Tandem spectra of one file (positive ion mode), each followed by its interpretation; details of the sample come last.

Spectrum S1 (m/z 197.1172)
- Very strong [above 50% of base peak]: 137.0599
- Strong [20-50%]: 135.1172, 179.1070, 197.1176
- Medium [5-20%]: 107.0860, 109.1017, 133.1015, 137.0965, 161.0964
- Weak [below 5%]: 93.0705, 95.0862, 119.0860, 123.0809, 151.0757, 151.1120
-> The ion is C11H17O3+. Estimated probability 1.00. RT = 10.7 min.
Peak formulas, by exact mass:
- 93.0705 C7H9+
- 107.0860 C8H11+ (loss of C3H6O3)
- 109.1017 C8H13+ (loss of C3H4O3)
- 123.0809 C8H11O+ (loss of C3H6O2)
- 133.1015 C10H13+ (loss of CH2O2 + H2O)
- 135.1172 C10H15+ (loss of CH2O3)
- 137.0599 C8H9O2+ (loss of C3H8O)
- 137.0965 C9H13O+ (loss of C2H4O2)
- 151.1120 C10H15O+ (loss of CH2O2)
- 161.0964 C11H13O+ (loss of 2 H2O)
- 179.1070 C11H15O2+ (loss of H2O)
- 197.1176 precursor

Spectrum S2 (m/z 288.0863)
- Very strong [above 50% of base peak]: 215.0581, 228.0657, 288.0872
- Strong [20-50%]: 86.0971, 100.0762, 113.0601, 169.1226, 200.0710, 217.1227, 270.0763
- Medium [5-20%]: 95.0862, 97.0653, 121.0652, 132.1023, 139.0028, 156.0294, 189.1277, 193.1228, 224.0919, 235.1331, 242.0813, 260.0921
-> Best formula C15H13NO5 as [M+H]+; not identified further. RT = 10.7 min.
Peak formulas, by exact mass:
- 97.0653 C6H9O+
- 113.0601 C6H9O2+
- 121.0652 C8H9O+
- 156.0294 C6H6NO4+
- 200.0710 C12H10NO2+ (loss of C3H4O3)
- 215.0581 C12H9NO3+•
- 228.0657 C13H10NO3+ (loss of C2H4O2)
- 242.0813 C14H12NO3+ (loss of CH2O2)
- 260.0921 C14H14NO4+ (loss of CO)
- 270.0763 C15H12NO4+ (loss of H2O)
- 288.0872 precursor

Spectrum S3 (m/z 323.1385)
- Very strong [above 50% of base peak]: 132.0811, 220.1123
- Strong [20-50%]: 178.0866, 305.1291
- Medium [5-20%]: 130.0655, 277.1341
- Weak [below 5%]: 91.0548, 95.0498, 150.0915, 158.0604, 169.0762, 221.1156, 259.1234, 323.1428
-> Likely formula C19H18N2O3 ([M+H]+, ion C19H19N2O3+). Estimated probability 0.91. RT = 10.7 min.
Candidates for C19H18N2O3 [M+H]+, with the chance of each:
- O=C(CNC(Cc1ccccc1)C(=O)O)c1c[nH]c2ccccc12 (in silico): 19%
- something else: 81%
Peak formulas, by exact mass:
- 91.0548 C7H7+
- 130.0655 C9H8N+
- 132.0811 C9H10N+
- 178.0866 C10H12NO2+
- 220.1123 C16H14N+
- 259.1234 C18H15N2+ (loss of CH2O2 + H2O)
- 277.1341 C18H17N2O+ (loss of CH2O2)
- 305.1291 C19H17N2O2+ (loss of H2O)
- 323.1428 precursor

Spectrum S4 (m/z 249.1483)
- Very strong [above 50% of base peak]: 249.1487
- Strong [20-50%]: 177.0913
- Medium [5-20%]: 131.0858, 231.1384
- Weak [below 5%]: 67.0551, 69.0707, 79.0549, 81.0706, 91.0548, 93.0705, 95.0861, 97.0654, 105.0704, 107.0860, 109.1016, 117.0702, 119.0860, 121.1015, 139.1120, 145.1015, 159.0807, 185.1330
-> The ion is C15H21O3+. Estimated probability 1.00. RT = 10.7 min.
Peak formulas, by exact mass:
- 67.0551 C5H7+
- 69.0707 C5H9+
- 79.0549 C6H7+
- 81.0706 C6H9+
- 91.0548 C7H7+
- 93.0705 C7H9+
- 95.0861 C7H11+
- 97.0654 C6H9O+
- 105.0704 C8H9+
- 107.0860 C8H11+
- 109.1016 C8H13+
- 117.0702 C9H9+
- 119.0860 C9H11+
- 121.1015 C9H13+
- 131.0858 C10H11+
- 139.1120 C9H15O+
- 145.1015 C11H13+
- 159.0807 C11H11O+ (loss of C4H10O2)
- 177.0913 C11H13O2+ (loss of C4H8O)
- 185.1330 C14H17+ (loss of CH2O2 + H2O)
- 231.1384 C15H19O2+ (loss of H2O)
- 249.1487 precursor

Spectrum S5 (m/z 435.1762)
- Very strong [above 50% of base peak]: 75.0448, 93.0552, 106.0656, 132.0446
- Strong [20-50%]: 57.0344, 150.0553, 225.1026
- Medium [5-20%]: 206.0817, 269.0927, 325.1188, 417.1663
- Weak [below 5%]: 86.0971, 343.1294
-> Likely formula C21H26N2O8 ([M+H]+, ion C21H27N2O8+). Estimated probability 0.93. RT = 10.7 min.
Candidates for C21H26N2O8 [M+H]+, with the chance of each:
- O=C(Nc1ccc(Cc2ccc(NC(=O)OC(CO)CO)cc2)cc1)OC(CO)CO: 10%
- O=C(Nc1ccc(Cc2ccc(NC(=O)OCC(O)CO)cc2)cc1)OCC(O)CO (in silico): 9%
- something else: 81%
Peak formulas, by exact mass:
- 57.0344 C3H5O+
- 75.0448 C3H7O2+
- 93.0552 C3H9O3+
- 106.0656 C7H8N+
- 132.0446 C8H6NO+
- 150.0553 C8H8NO2+
- 206.0817 C11H12NO3+
- 225.1026 C14H13N2O+
- 269.0927 C15H13N2O3+
- 325.1188 C18H17N2O4+
- 343.1294 C18H19N2O5+ (loss of C3H8O3)
- 417.1663 C21H25N2O7+ (loss of H2O)

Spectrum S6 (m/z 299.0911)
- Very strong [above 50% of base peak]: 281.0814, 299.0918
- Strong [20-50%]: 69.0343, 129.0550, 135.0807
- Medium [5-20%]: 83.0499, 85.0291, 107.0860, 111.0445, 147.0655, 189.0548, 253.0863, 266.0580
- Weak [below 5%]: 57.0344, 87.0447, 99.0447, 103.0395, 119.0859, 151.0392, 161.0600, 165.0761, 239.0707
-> Tentative composition C17H15O5+. Estimated probability 0.81. RT = 10.7 min.
Peak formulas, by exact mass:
- 69.0343 C4H5O+
- 83.0499 C5H7O+
- 85.0291 C4H5O2+
- 87.0447 C4H7O2+
- 99.0447 C5H7O2+
- 103.0395 C4H7O3+
- 111.0445 C6H7O2+
- 119.0859 C9H11+
- 129.0550 C6H9O3+
- 135.0807 C9H11O+
- 161.0600 C10H9O2+
- 189.0548 C11H9O3+
- 239.0707 C15H11O3+ (loss of C2H4O2)
- 253.0863 C16H13O3+ (loss of CH2O2)
- 266.0580 C16H10O4+•
- 281.0814 C17H13O4+ (loss of H2O)
- 299.0918 precursor

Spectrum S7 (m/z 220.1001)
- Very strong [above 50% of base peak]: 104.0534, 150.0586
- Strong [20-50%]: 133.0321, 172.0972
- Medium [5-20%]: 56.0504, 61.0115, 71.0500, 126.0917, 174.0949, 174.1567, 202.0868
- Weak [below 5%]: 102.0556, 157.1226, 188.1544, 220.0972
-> Met-C4:0, C9H17NO3S, [M+H]+, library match (level 2). SMILES S(C)CCC(NC(=O)CCC)C(=O)O Isomers are not excluded. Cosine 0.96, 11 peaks. RT = 10.7 min.
Peak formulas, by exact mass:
- 56.0504 C3H6N+
- 61.0115 C2H5S+
- 71.0500 C4H7O+
- 102.0556 C4H8NO2+
- 104.0534 C4H10NS+
- 126.0917 C7H12NO+ (loss of C2H6O2S)
- 133.0321 C5H9O2S+ (loss of C4H9NO)
- 150.0586 C5H12NO2S+ (loss of C4H6O)
- 157.1226 C9H17O2+ (loss of HNOS)
- 172.0972 C8H14NO3+ (loss of CH4S)
- 174.0949 C8H16NOS+ (loss of CH2O2)

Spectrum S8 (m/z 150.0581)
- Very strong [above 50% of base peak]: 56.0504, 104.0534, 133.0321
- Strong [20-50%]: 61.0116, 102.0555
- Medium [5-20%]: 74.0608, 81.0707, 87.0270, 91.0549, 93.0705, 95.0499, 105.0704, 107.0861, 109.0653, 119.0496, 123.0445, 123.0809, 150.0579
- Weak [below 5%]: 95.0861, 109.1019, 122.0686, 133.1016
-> The ion is C5H12NO2S+. Possibly formed in the source. Estimated probability 1.00. RT = 10.7 min.
Peak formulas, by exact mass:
- 56.0504 C3H6N+ (loss of C2H6O2S)
- 61.0116 C2H5S+ (loss of C3H7NO2)
- 74.0608 C3H8NO+ (loss of C2H4OS)
- 87.0270 C4H7S+ (loss of CH5NO2)
- 102.0555 C4H8NO2+ (loss of CH4S)
- 104.0534 C4H10NS+ (loss of CH2O2)
- 133.0321 C5H9O2S+ (loss of NH3)
- 150.0579 precursor

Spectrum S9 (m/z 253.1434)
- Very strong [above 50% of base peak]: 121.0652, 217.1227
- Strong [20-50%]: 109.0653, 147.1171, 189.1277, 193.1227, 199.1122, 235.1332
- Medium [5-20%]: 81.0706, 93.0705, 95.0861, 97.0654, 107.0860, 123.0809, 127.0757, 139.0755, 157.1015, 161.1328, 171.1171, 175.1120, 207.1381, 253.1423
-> The ion is C14H21O4+. Estimated probability 1.00. RT = 10.7 min.
Peak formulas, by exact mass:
- 81.0706 C6H9+
- 93.0705 C7H9+
- 95.0861 C7H11+
- 97.0654 C6H9O+
- 107.0860 C8H11+
- 109.0653 C7H9O+
- 121.0652 C8H9O+
- 123.0809 C8H11O+
- 127.0757 C7H11O2+
- 139.0755 C8H11O2+
- 147.1171 C11H15+
- 157.1015 C12H13+ (loss of C2H8O4)
- 161.1328 C12H17+ (loss of C2H4O4)
- 171.1171 C13H15+ (loss of CH6O4)
- 175.1120 C12H15O+ (loss of C2H6O3)
- 189.1277 C13H17O+ (loss of CH2O2 + H2O)
- 193.1227 C12H17O2+ (loss of C2H4O2)
- 199.1122 C14H15O+ (loss of 3 H2O)
- 207.1381 C13H19O2+ (loss of CH2O2)
- 217.1227 C14H17O2+ (loss of 2 H2O)
- 235.1332 C14H19O3+ (loss of H2O)
- 253.1423 precursor

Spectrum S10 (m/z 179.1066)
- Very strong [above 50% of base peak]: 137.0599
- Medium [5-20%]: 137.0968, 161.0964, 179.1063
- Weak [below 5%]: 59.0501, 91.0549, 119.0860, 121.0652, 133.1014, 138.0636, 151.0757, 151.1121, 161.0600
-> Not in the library, but it fragments like 2-Methyl-5-(prop-1-en-2-yl)cyclohex-3-enone (C=C(C)C1C=CC(C)C(=O)C1) offset by +27.9949 = +CO. Ion C11H15O2+, neutral C11H14O2. Treat the relationship as a lead only. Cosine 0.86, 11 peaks. RT = 10.7 min.
Peak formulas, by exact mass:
- 91.0549 C7H7+ (loss of C4H8O2)
- 121.0652 C8H9O+ (loss of C3H6O)
- 133.1014 C10H13+ (loss of CH2O2)
- 137.0599 C8H9O2+ (loss of C3H6)
- 137.0968 C9H13O+ (loss of C2H2O)
- 151.0757 C9H11O2+ (loss of C2H4)
- 151.1121 C10H15O+ (loss of CO)
- 161.0964 C11H13O+ (loss of H2O)
- 179.1063 precursor

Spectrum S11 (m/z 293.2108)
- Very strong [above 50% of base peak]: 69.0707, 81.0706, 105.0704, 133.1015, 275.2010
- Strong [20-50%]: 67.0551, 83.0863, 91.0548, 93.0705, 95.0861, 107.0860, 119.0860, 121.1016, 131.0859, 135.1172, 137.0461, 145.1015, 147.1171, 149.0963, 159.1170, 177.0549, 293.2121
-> The ion is C18H29O3+. Estimated probability 1.00. RT = 10.7 min.
Peak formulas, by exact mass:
- 67.0551 C5H7+
- 69.0707 C5H9+
- 81.0706 C6H9+
- 83.0863 C6H11+
- 91.0548 C7H7+
- 93.0705 C7H9+
- 95.0861 C7H11+
- 105.0704 C8H9+
- 107.0860 C8H11+
- 119.0860 C9H11+
- 121.1016 C9H13+
- 131.0859 C10H11+
- 133.1015 C10H13+
- 135.1172 C10H15+
- 145.1015 C11H13+
- 147.1171 C11H15+
- 149.0963 C10H13O+
- 159.1170 C12H15+
- 275.2010 C18H27O2+ (loss of H2O)
- 293.2121 precursor

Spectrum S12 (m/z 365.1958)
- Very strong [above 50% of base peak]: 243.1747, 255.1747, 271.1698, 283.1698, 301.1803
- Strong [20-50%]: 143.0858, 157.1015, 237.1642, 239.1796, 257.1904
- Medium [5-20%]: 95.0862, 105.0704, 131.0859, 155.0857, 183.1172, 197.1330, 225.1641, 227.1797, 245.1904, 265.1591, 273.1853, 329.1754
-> Likely formula C20H28O6 ([M+H]+, ion C20H29O6+). Estimated probability 0.95. RT = 10.8 min.
Candidates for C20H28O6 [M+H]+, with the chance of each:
- gibberellin A44 diacid, C=C1CC23CC1(O)CCC2C1(CO)CCCC(C)(C(=O)O)C1C3C(=O)O: 14%
- something else: 86%
Peak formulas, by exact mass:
- 95.0862 C7H11+
- 105.0704 C8H9+
- 131.0859 C10H11+
- 143.0858 C11H11+
- 155.0857 C12H11+
- 157.1015 C12H13+
- 183.1172 C14H15+
- 197.1330 C15H17+
- 225.1641 C17H21+
- 227.1797 C17H23+
- 237.1642 C18H21+
- 239.1796 C18H23+
- 243.1747 C17H23O+
- 245.1904 C17H25O+
- 255.1747 C18H23O+
- 257.1904 C18H25O+
- 265.1591 C19H21O+
- 271.1698 C18H23O2+ (loss of C2H6O4)
- 273.1853 C18H25O2+ (loss of C2H4O4)
- 283.1698 C19H23O2+ (loss of CH6O4)
- 301.1803 C19H25O3+ (loss of CH2O2 + H2O)
- 329.1754 C20H25O4+ (loss of 2 H2O)

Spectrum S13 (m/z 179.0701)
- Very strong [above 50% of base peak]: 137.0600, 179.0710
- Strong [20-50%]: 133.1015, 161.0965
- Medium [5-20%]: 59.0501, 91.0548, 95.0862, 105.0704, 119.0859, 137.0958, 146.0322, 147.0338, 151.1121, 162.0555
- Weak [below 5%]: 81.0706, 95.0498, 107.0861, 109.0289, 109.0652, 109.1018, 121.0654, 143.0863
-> Likely formula C10H10O3 ([M+H]+, ion C10H11O3+). Estimated probability 0.93. RT = 10.8 min.
Peak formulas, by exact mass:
- 59.0501 C3H7O+
- 91.0548 C7H7+ (loss of C3H4O3)
- 95.0862 C7H11+ (loss of C3O3)
- 105.0704 C8H9+ (loss of C2H2O3)
- 121.0654 C8H9O+ (loss of C2H2O2)
- 137.0600 C8H9O2+ (loss of C2H2O)
- 179.0710 precursor

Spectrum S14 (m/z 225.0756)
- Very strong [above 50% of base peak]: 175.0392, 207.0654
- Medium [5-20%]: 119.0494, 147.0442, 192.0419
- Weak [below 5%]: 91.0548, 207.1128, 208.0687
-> Sinapic acid, C11H12O5, [M+H]+, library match (level 2). SMILES COc1cc(C=CC(=O)O)cc(OC)c1O. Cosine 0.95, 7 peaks. RT = 10.7 min.
Peak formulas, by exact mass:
- 91.0548 C7H7+ benzyl/tropylium
- 119.0494 C8H7O+
- 147.0442 C9H7O2+ coumaroyl acylium
- 175.0392 C10H7O3+ (loss of CH6O2)
- 207.0654 C11H11O4+ (loss of H2O)

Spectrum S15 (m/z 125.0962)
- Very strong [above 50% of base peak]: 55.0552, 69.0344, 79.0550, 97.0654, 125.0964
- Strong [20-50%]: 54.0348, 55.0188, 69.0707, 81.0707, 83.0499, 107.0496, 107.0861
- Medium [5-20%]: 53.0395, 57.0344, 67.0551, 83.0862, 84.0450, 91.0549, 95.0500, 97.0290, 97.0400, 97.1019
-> The ion is C8H13O+. Estimated probability 1.00. RT = 10.7 min.
Peak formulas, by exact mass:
- 53.0395 C4H5+ (loss of C4H8O)
- 55.0188 C3H3O+ (loss of C5H10)
- 55.0552 C4H7+ (loss of C4H6O)
- 57.0344 C3H5O+ (loss of C5H8)
- 67.0551 C5H7+ (loss of C3H6O)
- 69.0344 C4H5O+ (loss of C4H8)
- 69.0707 C5H9+ (loss of C3H4O)
- 79.0550 C6H7+ (loss of C2H6O)
- 81.0707 C6H9+ (loss of C2H4O)
- 83.0499 C5H7O+ (loss of C3H6)
- 83.0862 C6H11+ (loss of C2H2O)
- 91.0549 C7H7+ (loss of CH6O)
- 95.0500 C6H7O+ (loss of C2H6)
- 97.0654 C6H9O+ (loss of C2H4)
- 97.1019 C7H13+ (loss of CO)
- 107.0861 C8H11+ (loss of H2O)
- 125.0964 precursor

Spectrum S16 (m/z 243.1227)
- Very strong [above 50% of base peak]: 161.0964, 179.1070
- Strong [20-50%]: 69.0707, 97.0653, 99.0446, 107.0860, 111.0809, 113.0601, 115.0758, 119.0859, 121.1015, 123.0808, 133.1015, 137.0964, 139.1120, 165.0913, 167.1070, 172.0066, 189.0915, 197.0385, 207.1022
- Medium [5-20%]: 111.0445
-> Likely formula C12H18O5 ([M+H]+, ion C12H19O5+). Estimated probability 0.83. RT = 10.7 min.
Peak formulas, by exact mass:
- 69.0707 C5H9+
- 97.0653 C6H9O+
- 99.0446 C5H7O2+
- 107.0860 C8H11+
- 111.0445 C6H7O2+
- 111.0809 C7H11O+
- 113.0601 C6H9O2+
- 115.0758 C6H11O2+
- 119.0859 C9H11+
- 121.1015 C9H13+
- 123.0808 C8H11O+
- 133.1015 C10H13+
- 137.0964 C9H13O+
- 139.1120 C9H15O+
- 161.0964 C11H13O+ (loss of CH6O4)
- 165.0913 C10H13O2+ (loss of C2H6O3)
- 167.1070 C10H15O2+ (loss of C2H4O3)
- 179.1070 C11H15O2+ (loss of CH2O2 + H2O)
- 189.0915 C12H13O2+ (loss of 3 H2O)
- 207.1022 C12H15O3+ (loss of 2 H2O)

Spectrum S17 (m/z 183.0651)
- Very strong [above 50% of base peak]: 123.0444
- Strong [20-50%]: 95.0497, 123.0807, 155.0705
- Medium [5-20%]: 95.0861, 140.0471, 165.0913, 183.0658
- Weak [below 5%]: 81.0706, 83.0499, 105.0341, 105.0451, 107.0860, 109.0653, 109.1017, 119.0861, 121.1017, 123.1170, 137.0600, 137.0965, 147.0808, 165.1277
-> Likely formula C9H10O4 ([M+H]+, ion C9H11O4+). Estimated probability 0.96. RT = 10.8 min.
Candidates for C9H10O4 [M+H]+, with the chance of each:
- Syringaldehyde, COc1cc(C=O)cc(OC)c1O: 28%
- 5-hydroxy-2,4-dimethoxybenzaldehyde, COc1cc(OC)c(C=O)cc1O: 3%
- 4-hydroxy-2,5-dimethoxybenzaldehyde, COc1cc(C=O)c(OC)cc1O: 3%
- something else: 66%
Peak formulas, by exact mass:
- 95.0497 C6H7O+ (loss of C3H4O3)
- 95.0861 C7H11+ (loss of C2O4)
- 123.0444 C7H7O2+ (loss of C2H4O2)
- 140.0471 C7H8O3+•
- 155.0705 C8H11O3+ (loss of CO)
- 183.0658 precursor

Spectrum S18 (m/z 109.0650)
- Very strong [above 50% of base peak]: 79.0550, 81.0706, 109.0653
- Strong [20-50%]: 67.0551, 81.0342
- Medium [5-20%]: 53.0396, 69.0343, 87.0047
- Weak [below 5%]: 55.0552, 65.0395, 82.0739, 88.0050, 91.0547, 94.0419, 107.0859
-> The ion is C7H9O+. Estimated probability 1.00. RT = 10.7 min.
Peak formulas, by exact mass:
- 53.0396 C4H5+ (loss of C3H4O)
- 67.0551 C5H7+ (loss of C2H2O)
- 69.0343 C4H5O+ (loss of C3H4)
- 79.0550 C6H7+ (loss of CH2O)
- 81.0342 C5H5O+ (loss of C2H4)
- 81.0706 C6H9+ (loss of CO)
- 109.0653 precursor

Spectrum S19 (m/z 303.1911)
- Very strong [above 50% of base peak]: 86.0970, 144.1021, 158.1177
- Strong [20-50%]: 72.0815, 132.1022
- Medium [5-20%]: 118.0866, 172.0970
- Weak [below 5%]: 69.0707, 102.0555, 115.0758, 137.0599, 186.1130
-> Likely formula C14H26N2O5 ([M+H]+, ion C14H27N2O5+). Estimated probability 1.00. RT = 10.8 min.
Peak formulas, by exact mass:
- 72.0815 C4H10N+
- 86.0970 C5H12N+
- 118.0866 C5H12NO2+
- 132.1022 C6H14NO2+
- 144.1021 C7H14NO2+
- 158.1177 C8H16NO2+
- 172.0970 C8H14NO3+

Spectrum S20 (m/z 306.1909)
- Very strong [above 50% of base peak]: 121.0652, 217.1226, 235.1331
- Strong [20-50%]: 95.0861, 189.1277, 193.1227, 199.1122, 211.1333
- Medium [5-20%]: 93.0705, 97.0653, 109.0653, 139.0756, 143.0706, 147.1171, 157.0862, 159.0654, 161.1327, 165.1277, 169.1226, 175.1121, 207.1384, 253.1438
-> Likely formula C14H24O6 ([M+NH4]+, ion C14H28NO6+). Estimated probability 0.98. RT = 10.7 min.
Candidates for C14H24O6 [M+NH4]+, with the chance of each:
- 3,10-dihydroxy-4,9-dimethyldodec-6-enedioic acid, CC(CC=CCC(C)C(O)CC(=O)O)C(O)CC(=O)O: 29%
- something else: 71%
Peak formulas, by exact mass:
- 93.0705 C7H9+
- 95.0861 C7H11+
- 97.0653 C6H9O+
- 109.0653 C7H9O+
- 121.0652 C8H9O+
- 139.0756 C8H11O2+
- 143.0706 C7H11O3+
- 147.1171 C11H15+
- 157.0862 C8H13O3+
- 159.0654 C7H11O4+
- 161.1327 C12H17+
- 165.1277 C11H17O+
- 169.1226 C10H17O2+
- 175.1121 C12H15O+
- 189.1277 C13H17O+
- 193.1227 C12H17O2+
- 207.1384 C13H19O2+ (loss of CH9NO4)
- 211.1333 C12H19O3+ (loss of C2H9NO3)
- 217.1226 C14H17O2+ (loss of H11NO4)
- 235.1331 C14H19O3+ (loss of H9NO3)
- 253.1438 C14H21O4+ (loss of 2 H2O + NH3)

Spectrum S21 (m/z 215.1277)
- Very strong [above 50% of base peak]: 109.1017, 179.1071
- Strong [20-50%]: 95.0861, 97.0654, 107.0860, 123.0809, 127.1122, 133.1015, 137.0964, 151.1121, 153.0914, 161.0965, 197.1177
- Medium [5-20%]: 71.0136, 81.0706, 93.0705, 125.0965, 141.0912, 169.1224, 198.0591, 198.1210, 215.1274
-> The ion is C11H19O4+. Estimated probability 0.94. RT = 10.7 min.
Peak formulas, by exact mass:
- 71.0136 C3H3O2+
- 81.0706 C6H9+
- 93.0705 C7H9+
- 95.0861 C7H11+
- 97.0654 C6H9O+
- 107.0860 C8H11+
- 109.1017 C8H13+
- 123.0809 C8H11O+ (loss of C3H8O3)
- 125.0965 C8H13O+ (loss of C3H6O3)
- 127.1122 C8H15O+ (loss of C3H4O3)
- 133.1015 C10H13+ (loss of CH6O4)
- 137.0964 C9H13O+ (loss of C2H6O3)
- 141.0912 C8H13O2+ (loss of C3H6O2)
- 151.1121 C10H15O+ (loss of CH2O2 + H2O)
- 153.0914 C9H13O2+ (loss of C2H6O2)
- 161.0965 C11H13O+ (loss of 3 H2O)
- 169.1224 C10H17O2+ (loss of CH2O2)
- 179.1071 C11H15O2+ (loss of 2 H2O)
- 197.1177 C11H17O3+ (loss of H2O)
- 215.1274 precursor

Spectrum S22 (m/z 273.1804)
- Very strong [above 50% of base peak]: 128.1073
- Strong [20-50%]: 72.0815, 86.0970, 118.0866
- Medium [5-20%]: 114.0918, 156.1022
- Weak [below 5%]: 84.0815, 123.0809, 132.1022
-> Likely formula C13H24N2O4 ([M+H]+, ion C13H25N2O4+). Class: Carboxylic acids and derivatives. Estimated probability 0.99. RT = 10.7 min.
Candidates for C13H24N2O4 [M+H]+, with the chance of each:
- CC(=O)NC(CC(C)C)C(=O)NC(C(=O)O)C(C)C: 5%
- CCC(C)C(NC(C)=O)C(=O)NC(C(=O)O)C(C)C (in silico): 5%
- CC(=O)NC(C(=O)NC(CC(C)C)C(=O)O)C(C)C: 4%
- something else: 86%
Peak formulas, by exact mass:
- 72.0815 C4H10N+
- 86.0970 C5H12N+
- 114.0918 C6H12NO+
- 118.0866 C5H12NO2+
- 128.1073 C7H14NO+
- 132.1022 C6H14NO2+
- 156.1022 C8H14NO2+

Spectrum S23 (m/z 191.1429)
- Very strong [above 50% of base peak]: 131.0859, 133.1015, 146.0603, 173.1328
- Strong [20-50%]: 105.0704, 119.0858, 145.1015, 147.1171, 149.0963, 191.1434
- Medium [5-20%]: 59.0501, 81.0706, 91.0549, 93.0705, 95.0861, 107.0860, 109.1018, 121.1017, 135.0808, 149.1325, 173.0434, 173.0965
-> The ion is C13H19O+. Estimated probability 0.97. RT = 10.7 min.
Peak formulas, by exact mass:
- 59.0501 C3H7O+
- 81.0706 C6H9+
- 91.0549 C7H7+
- 93.0705 C7H9+ (loss of C6H10O)
- 95.0861 C7H11+ (loss of C6H8O)
- 105.0704 C8H9+ (loss of C5H10O)
- 107.0860 C8H11+ (loss of C5H8O)
- 109.1018 C8H13+ (loss of C5H6O)
- 119.0858 C9H11+ (loss of C4H8O)
- 121.1017 C9H13+ (loss of C4H6O)
- 131.0859 C10H11+ (loss of C3H8O)
- 133.1015 C10H13+ (loss of C3H6O)
- 135.0808 C9H11O+ (loss of C4H8)
- 145.1015 C11H13+ (loss of C2H6O)
- 147.1171 C11H15+ (loss of C2H4O)
- 149.0963 C10H13O+ (loss of C3H6)
- 149.1325 C11H17+ (loss of C2H2O)
- 173.1328 C13H17+ (loss of H2O)
- 191.1434 precursor

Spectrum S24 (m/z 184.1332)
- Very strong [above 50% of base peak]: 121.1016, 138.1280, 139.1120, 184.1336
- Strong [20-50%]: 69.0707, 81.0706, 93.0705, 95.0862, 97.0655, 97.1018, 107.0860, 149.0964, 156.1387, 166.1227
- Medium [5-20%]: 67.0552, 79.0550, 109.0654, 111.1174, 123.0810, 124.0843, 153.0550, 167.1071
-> The ion is C10H18NO2+. Estimated probability 1.00. RT = 10.7 min.
Peak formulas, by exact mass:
- 67.0552 C5H7+
- 69.0707 C5H9+
- 79.0550 C6H7+
- 81.0706 C6H9+
- 93.0705 C7H9+ (loss of C3H9NO2)
- 95.0862 C7H11+ (loss of C3H7NO2)
- 97.0655 C6H9O+ (loss of C4H9NO)
- 97.1018 C7H13+ (loss of C3H5NO2)
- 107.0860 C8H11+ (loss of C2H7NO2)
- 109.0654 C7H9O+ (loss of C3H9NO)
- 111.1174 C8H15+ (loss of C2H3NO2)
- 121.1016 C9H13+ (loss of CH5NO2)
- 123.0810 C8H11O+ (loss of C2H7NO)
- 138.1280 C9H16N+ (loss of CH2O2)
- 139.1120 C9H15O+ (loss of CH3NO)
- 149.0964 C10H13O+ (loss of H2O + NH3)
- 156.1387 C9H18NO+ (loss of CO)
- 166.1227 C10H16NO+ (loss of H2O)
- 167.1071 C10H15O2+ (loss of NH3)
- 184.1336 precursor

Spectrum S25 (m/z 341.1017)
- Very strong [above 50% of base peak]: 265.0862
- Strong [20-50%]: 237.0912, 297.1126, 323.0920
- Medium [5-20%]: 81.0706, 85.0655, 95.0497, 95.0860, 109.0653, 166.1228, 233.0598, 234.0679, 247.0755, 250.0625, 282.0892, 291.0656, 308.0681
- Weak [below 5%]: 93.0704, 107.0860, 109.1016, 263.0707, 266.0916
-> Likely formula C19H16O6 ([M+H]+, ion C19H17O6+). Estimated probability 0.92. RT = 10.7 min.
Peak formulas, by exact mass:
- 81.0706 C6H9+
- 85.0655 C5H9O+
- 93.0704 C7H9+
- 95.0497 C6H7O+
- 95.0860 C7H11+
- 107.0860 C8H11+
- 109.0653 C7H9O+
- 233.0598 C16H9O2+
- 237.0912 C16H13O2+
- 247.0755 C17H11O2+ (loss of C2H6O4)
- 263.0707 C17H11O3+ (loss of C2H6O3)
- 265.0862 C17H13O3+ (loss of C2H4O3)
- 291.0656 C18H11O4+ (loss of CH6O2)
- 297.1126 C18H17O4+ (loss of CO2)
- 323.0920 C19H15O5+ (loss of H2O)

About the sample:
Species: Mus musculus
Instrument: Q-Exactive
Study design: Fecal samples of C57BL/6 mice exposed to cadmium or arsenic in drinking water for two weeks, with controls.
Medium: drinking water
Time: 2 weeks exposure
Material: feces
Strain: C57BL/6
Method: nanoLC Q-Exactive positive DDA
Project: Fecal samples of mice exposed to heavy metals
